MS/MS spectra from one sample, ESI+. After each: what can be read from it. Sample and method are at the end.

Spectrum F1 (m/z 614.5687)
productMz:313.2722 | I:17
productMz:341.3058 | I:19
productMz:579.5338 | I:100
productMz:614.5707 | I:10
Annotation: Best ion formula, uncertain: C37H76NO5+. tR 8.5 min.
Assigned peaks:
- m/z 614.5707 precursor
- m/z 579.5338 C37H71O4+ loss of H2O + NH3
- m/z 341.3058 C21H41O3+

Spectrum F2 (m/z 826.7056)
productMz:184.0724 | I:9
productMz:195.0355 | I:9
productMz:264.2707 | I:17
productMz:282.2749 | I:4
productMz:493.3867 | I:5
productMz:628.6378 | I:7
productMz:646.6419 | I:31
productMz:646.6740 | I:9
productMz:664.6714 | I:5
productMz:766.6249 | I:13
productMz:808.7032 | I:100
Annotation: Likely formula C49H95NO8 ([M+H]+, ion C49H96NO8+). Class: Sphingolipids. (p = 0.95). tR 8.7 min.
Assigned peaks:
- m/z 808.7032 C49H94NO7+ loss of H2O
- m/z 646.6419 C47H82+•
- m/z 628.6378 C43H82NO+
- m/z 264.2707 C18H34N+

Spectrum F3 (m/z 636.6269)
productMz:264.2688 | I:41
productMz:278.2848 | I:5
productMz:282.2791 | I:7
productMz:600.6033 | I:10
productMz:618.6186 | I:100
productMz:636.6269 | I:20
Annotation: ceramide; Cer 18:1;O2/23:0; C41H81NO3; [M+H]+. tR 8.7 min.
Assigned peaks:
- m/z 636.6269 precursor
- m/z 618.6186 C41H80NO2+ loss of H2O
- m/z 282.2791 C18H36NO+
- m/z 278.2848 C19H36N+
- m/z 264.2688 C18H34N+

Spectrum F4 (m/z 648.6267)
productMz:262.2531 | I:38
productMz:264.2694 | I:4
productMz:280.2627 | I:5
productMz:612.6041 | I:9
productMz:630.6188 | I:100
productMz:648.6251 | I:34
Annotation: Composition C42H82NO3+; not identified further. Class: Sphingolipids. (p = 1.00). tR 8.7 min.
Assigned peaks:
- m/z 648.6251 precursor
- m/z 630.6188 C42H80NO2+ loss of H2O
- m/z 280.2627 C18H34NO+
- m/z 264.2694 C18H34N+
- m/z 262.2531 C18H32N+

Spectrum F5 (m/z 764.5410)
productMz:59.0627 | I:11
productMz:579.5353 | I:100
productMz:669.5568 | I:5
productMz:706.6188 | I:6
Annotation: phosphatidylserine; PS 34:0; C40H78NO10P; [M+H]+. Only the total of carbons and double bonds is known. tR 8.7 min.
Assigned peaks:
- m/z 579.5353 C37H71O4+

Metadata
Organism: Homo sapiens
Sample metadata: time: about 3 weeks, before tenth ECT; treatment: electroconvulsive therapy; clinical group: treatment-resistant depression; method: QTOF positive mode; material: blood plasma
Project: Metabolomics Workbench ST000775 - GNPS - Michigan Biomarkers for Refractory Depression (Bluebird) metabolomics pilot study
